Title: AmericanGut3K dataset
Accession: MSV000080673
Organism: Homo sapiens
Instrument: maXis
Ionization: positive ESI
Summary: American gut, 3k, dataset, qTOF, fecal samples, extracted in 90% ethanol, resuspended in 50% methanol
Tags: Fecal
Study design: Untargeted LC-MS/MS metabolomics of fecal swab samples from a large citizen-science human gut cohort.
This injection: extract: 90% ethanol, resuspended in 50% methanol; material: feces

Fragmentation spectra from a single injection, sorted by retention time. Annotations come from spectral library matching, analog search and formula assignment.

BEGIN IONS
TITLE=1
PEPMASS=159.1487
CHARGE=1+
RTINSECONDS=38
83.083 1
86.059 3 C4H8NO+ loss of C4H11N
86.096 20 C5H12N+ loss of C3H7NO
87.098 1
95.082 2
97.077 1
99.092 2 C5H11N2+ loss of C3H8O
100.075 12 C5H10NO+ loss of C3H9N
110.065 1
113.965 1
114.073 1
117.102 6 C5H13N2O+ loss of C3H6
117.933 1
124.962 1
135.987 1
140.066 1
141.070 1
142.082 1
142.123 9 C8H16NO+ loss of NH3
146.957 1
148.025 2
159.149 100 C8H19N2O+ (precursor)
END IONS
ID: C8H19N2O+; most likely C8H18N2O as [M+H]+. No structure assigned.
Chance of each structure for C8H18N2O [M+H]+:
  C3:0 Cadaverine, CCC(=O)NCCCCCN 36%
  not listed 64%

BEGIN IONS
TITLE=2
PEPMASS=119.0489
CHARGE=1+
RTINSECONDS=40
91.054 100 C7H7+ loss of CO
102.089 22
119.049 67 C8H7O+ (precursor)
END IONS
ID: Ion formula C8H7O+; adduct and structure open. Possibly formed in the source.

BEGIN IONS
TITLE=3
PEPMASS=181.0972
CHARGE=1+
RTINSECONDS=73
96.066 2
97.971 2
113.964 2
141.959 2
145.927 3
150.046 3
159.968 11
162.078 4
163.031 2
163.087 40 C9H11N2O+ loss of H2O
164.947 2
165.059 2
172.070 2
175.979 2
181.096 100 C9H13N2O2+ (precursor)
END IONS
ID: Ion formula C9H13N2O2+; adduct and structure open.

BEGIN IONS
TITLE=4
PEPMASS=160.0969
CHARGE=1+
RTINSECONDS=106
100.075 100 C5H10NO+ loss of C2H4O2
142.085 11 C7H12NO2+ loss of H2O
160.096 13 C7H14NO3+ (precursor)
END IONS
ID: C7H14NO3+; most likely C7H13NO3 as [M+H]+. No structure assigned.
Chance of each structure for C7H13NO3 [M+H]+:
  C2:0 N-Acyl 5-aminovaleric acid, CC(=O)NCCCCC(=O)O 25%
  not listed 75%

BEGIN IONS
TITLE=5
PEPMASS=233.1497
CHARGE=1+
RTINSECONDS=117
86.096 23 C5H12N+
126.090 9
129.011 5
132.050 5
132.101 18 C6H14NO2+
141.067 4
143.119 5
144.098 4
169.137 5
170.050 5
174.012 6
181.126 6
187.143 25 C9H19N2O2+ loss of CH2O2
188.153 6
191.971 5
193.996 5
206.047 8
208.959 6
214.150 6
215.138 29 C10H19N2O3+ loss of H2O
233.150 100 C10H21N2O4+ (precursor)
END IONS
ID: C10H21N2O4+; most likely C10H20N2O4 as [M+H]+. No structure assigned.
Chance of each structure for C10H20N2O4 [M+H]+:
  2-[(3-amino-2-hydroxybutanoyl)amino]-4-methylpentanoic acid, CC(C)CC(NC(=O)C(O)C(C)N)C(=O)O 9%
  Threonylleucine, CC(C)CC(NC(=O)C(N)C(C)O)C(=O)O 5%
  not listed 86%

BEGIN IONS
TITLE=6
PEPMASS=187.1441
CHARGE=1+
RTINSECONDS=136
86.096 19 C5H12N+
118.063 3
128.107 32 C7H14NO+ loss of C2H5NO
131.118 4 C6H15N2O+ loss of C3H4O
144.081 2
145.133 46 C7H17N2O+ loss of C2H2O
146.059 10
169.133 5 C9H17N2O+ loss of H2O
170.061 2
187.144 100 C9H19N2O2+ (precursor)
END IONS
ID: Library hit: N-(5-acetamidopentyl)acetamide; C9H18N2O2; [M+H]+; C(CCCCNC(C)=O)NC(C)=O. A positional isomer or stereoisomer could give the same spectrum.

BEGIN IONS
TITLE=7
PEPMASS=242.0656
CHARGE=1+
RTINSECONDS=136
88.038 4 C3H6NO2+
106.049 14 C3H8NO3+
137.023 100 C7H5O3+
138.025 5
242.067 14 C10H12NO6+ (precursor)
END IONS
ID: C10H12NO6+; most likely C10H11NO6 as [M+H]+. No structure assigned. Likely class: Carboxylic acids and derivatives.
Chance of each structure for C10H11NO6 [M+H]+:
  N-(2,3-Dihydroxybenzoyl)-serine, O=C(NC(CO)C(=O)O)c1cccc(O)c1O 32%
  2-[(2,4-dihydroxybenzoyl)amino]-3-hydroxypropanoic acid, O=C(NC(CO)C(=O)O)c1ccc(O)cc1O 14%
  2-[(2,6-dihydroxybenzoyl)amino]-3-hydroxypropanoic acid, O=C(NC(CO)C(=O)O)c1c(O)cccc1O 7%
  not listed 47%

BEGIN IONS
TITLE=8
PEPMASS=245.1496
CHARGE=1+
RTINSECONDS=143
86.096 13 C5H12N+
100.039 4
101.026 3
116.077 3
128.106 38 C7H14NO+
131.119 5
145.134 23
157.077 4
168.105 4
185.127 23 C9H17N2O2+ loss of C2H4O2
186.115 5
200.109 5
227.090 3
227.139 100 C11H19N2O3+ loss of H2O
228.138 17
229.128 3
239.885 3
245.148 42 C11H21N2O4+ (precursor)
END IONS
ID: Ion formula C11H21N2O4+; adduct and structure open. This ion alone may not settle the call.

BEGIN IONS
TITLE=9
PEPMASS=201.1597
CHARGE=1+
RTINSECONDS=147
86.096 21 C5H12N+
128.107 17 C7H14NO+ loss of C3H7NO
142.122 8 C8H16NO+ loss of C2H5NO
145.133 40 C7H17N2O+ loss of C3H4O
159.147 8
183.147 3
201.160 100 C10H21N2O2+ (precursor)
END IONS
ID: C10H20N2O2, [M+H]+, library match (level 2). SMILES CCC(=O)NCCCCCNC(C)=O A positional isomer or stereoisomer could give the same spectrum.

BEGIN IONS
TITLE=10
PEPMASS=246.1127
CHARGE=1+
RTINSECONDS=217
145.066 3
158.059 2
172.079 5
185.083 2
186.051 3
186.092 8
187.093 2
199.102 2
199.128 2
200.074 11
200.107 8 C13H14NO+ loss of CH2O2
201.076 4
201.107 4
228.101 57 C14H14NO2+ loss of H2O
229.105 6
246.113 100 C14H16NO3+ (precursor)
END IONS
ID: Ion formula C14H16NO3+; adduct and structure open.

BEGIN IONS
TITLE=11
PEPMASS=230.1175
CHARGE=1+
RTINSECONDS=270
129.067 2
156.079 3
168.079 2
170.095 2 C12H12N+ loss of C2H4O2
184.075 6 C12H10NO+ loss of C2H6O
184.112 7 C13H14N+ loss of CH2O2
185.116 2
212.107 50 C14H14NO+ loss of H2O
213.112 9
230.118 100 C14H16NO2+ (precursor)
END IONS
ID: Ion formula C14H16NO2+; adduct and structure open.

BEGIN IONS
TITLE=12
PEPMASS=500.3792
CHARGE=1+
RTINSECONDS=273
80.053 14
89.059 12 C4H9O2+
99.081 8 C6H11O+
102.070 11
115.071 7
117.091 55 C6H13O2+
118.093 9
133.088 13
142.098 9
175.132 76 C9H19O3+
177.114 11
233.176 46 C15H23NO+•
234.175 8
251.185 12 C12H27O5+
252.190 8
291.219 14
292.223 8
373.143 7
397.145 8
483.352 100 C24H51O9+ loss of NH3
484.355 26
500.380 55 C24H54NO9+ (precursor)
END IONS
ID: Ion formula C24H54NO9+; adduct and structure open.

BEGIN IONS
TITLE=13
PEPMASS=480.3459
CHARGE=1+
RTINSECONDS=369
86.096 6 C5H12N+
104.106 31 C5H14NO+
125.000 10 C2H6O4P+
166.060 2
181.025 5 C5H10O5P+
184.073 21 C5H15NO4P+
185.073 1
240.097 4
241.101 1
310.309 2 C20H40NO+
311.315 1
339.291 2
462.294 1
480.345 100 C24H51NO6P+ (precursor)
END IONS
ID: C24H51NO6P+; most likely C24H50NO6P as [M+H]+. No structure assigned.

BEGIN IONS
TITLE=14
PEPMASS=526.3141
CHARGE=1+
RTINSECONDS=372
88.039 17 C3H6NO2+
106.050 19 C3H8NO3+
155.011 8 C3H8O5P+
173.021 7 C3H10O6P+
177.113 4
203.179 11 C15H23+
260.051 8
341.305 100 C21H41O3+
342.310 23
354.300 9 C21H40NO3+
355.300 3
405.223 3
421.272 18
422.273 5
465.243 8
508.303 10 C24H47NO8P+ loss of H2O
526.313 21 C24H49NO9P+ (precursor)
END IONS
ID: Lipid LPS 18:0 (C24H48NO9P, [M+H]+); chains and positions are not fixed.

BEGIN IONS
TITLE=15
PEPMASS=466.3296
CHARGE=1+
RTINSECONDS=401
89.059 2
133.084 1
142.026 3 C2H9NO4P+
155.010 4 C3H8O5P+
177.112 1
198.052 2 C5H13NO5P+
283.174 2
294.316 31 C20H40N+
295.317 8
312.326 9
313.330 2
392.290 3
423.289 3
425.298 1
448.319 7
449.318 1
451.362 7
452.370 1
463.304 1
464.305 1
466.330 100 C23H49NO6P+ (precursor)
END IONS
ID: C23H49NO6P+; most likely C23H48NO6P as [M+H]+. No structure assigned.
Chance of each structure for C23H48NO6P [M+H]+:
  CCCCCCCCC=CCCCCCCCCNCCOP(=O)(O)OCC(O)CO (in silico) 9%
  not listed 91%

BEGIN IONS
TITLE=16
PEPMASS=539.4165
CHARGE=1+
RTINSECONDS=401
85.100 6 C6H13+
87.044 12 C4H7O2+
89.060 91 C4H9O2+
90.061 8
117.093 7
133.085 85 C6H13O3+
169.196 11 C12H25+
175.099 7
177.111 56
184.155 6
221.139 19
239.150 10
257.249 26
265.164 9 C12H25O6+
283.179 10
301.273 25 C18H37O3+
327.204 6
336.176 6
371.227 44 C16H35O9+
372.222 11
451.373 7
539.416 100 C28H59O9+ (precursor)
END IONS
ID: C28H59O9+; most likely C28H58O9 as [M+H]+. No structure assigned.
Chance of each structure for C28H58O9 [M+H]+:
  Octaethylene glycol monododecyl ether, CCCCCCCCCCCCOCCOCCOCCOCCOCCOCCOCCOCCO 50%
  not listed 50%

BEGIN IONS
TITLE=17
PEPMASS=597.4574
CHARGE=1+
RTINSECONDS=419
85.100 9
89.059 73 C4H9O2+
117.090 11 C6H13O2+
133.085 83 C6H13O3+
134.088 7
161.116 7 C8H17O3+
177.112 55
183.210 11 C13H27+
221.138 19 C10H21O5+
227.237 9 C15H31O+
255.231 32 C16H31O2+
256.231 7
265.163 11 C12H25O6+
271.264 30
272.270 8
309.188 6
315.289 23 C19H39O3+
327.206 7
415.255 24
553.434 6
581.430 7
597.458 100 C31H65O10+ (precursor)
END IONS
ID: C31H65O10+; most likely C31H64O10 as [M+H]+. No structure assigned.
Chance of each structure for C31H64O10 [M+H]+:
  CCCCCCCCCCCCCOCCOCCOCCOCCOCCOCCOCCOCCOCCO 32%
  CC(C)CCCCCCCCCCOCCOCCOCCOCCOCCOCCOCCOCCOCCO 5%
  CCCCCCCCCCC(C)COCCOCCOCCOCCOCCOCCOCCOCCOCCO 4%
  not listed 59%

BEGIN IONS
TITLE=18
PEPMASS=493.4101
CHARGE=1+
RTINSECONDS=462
85.101 14 C6H13+
89.059 100
99.079 7
99.116 11 C7H15+
117.091 11 C6H13O2+
133.086 90
134.088 10
177.112 44
178.116 6
195.122 9 C8H19O5+
211.242 13 C15H31+
239.147 7
255.271 7
283.176 70
283.264 33
284.184 6
284.266 8
299.292 17
343.324 12
405.365 6
449.382 14 C25H53O6+ loss of C2H4O
493.410 96 C27H57O7+ (precursor)
END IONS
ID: C27H57O7+; most likely C27H56O7 as [M+H]+. No structure assigned.
Chance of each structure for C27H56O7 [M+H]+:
  CCCCCCCCCCCCCCCOCCOCCOCCOCCOCCOCCO 45%
  not listed 55%

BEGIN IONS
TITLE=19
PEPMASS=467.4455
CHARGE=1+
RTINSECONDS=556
83.085 35 C6H11+
95.085 26 C7H11+
97.101 89 C7H13+
99.117 14 C7H15+
111.079 12
111.116 48 C8H15+
123.121 15
125.097 12 C8H13O+
125.132 42 C9H17+
129.091 17 C7H13O2+
139.112 22 C9H15O+
147.117 19 C11H15+
155.103 21
181.161 21
181.198 17
237.220 19 C16H29O+
241.218 17
414.429 12
431.422 87
432.428 38
449.434 100 C30H57O2+ loss of H2O
450.438 30
END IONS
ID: Ion formula C30H59O3+; adduct and structure open.

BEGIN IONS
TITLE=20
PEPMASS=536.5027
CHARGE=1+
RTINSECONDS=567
101.071 27
102.075 4
236.238 11
250.248 8
252.265 7
254.251 4
256.263 4 C16H34NO+
262.252 88 C18H32N+
263.254 14
264.268 55 C18H34N+
265.275 14
280.265 23
282.278 25 C18H36NO+
299.292 3
488.483 7
500.486 6
518.494 100
519.445 4
519.498 46
520.493 9
534.431 6
534.490 4
END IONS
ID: ceramide; Cer 34:2;O2; C34H65NO3; [M+H]+.
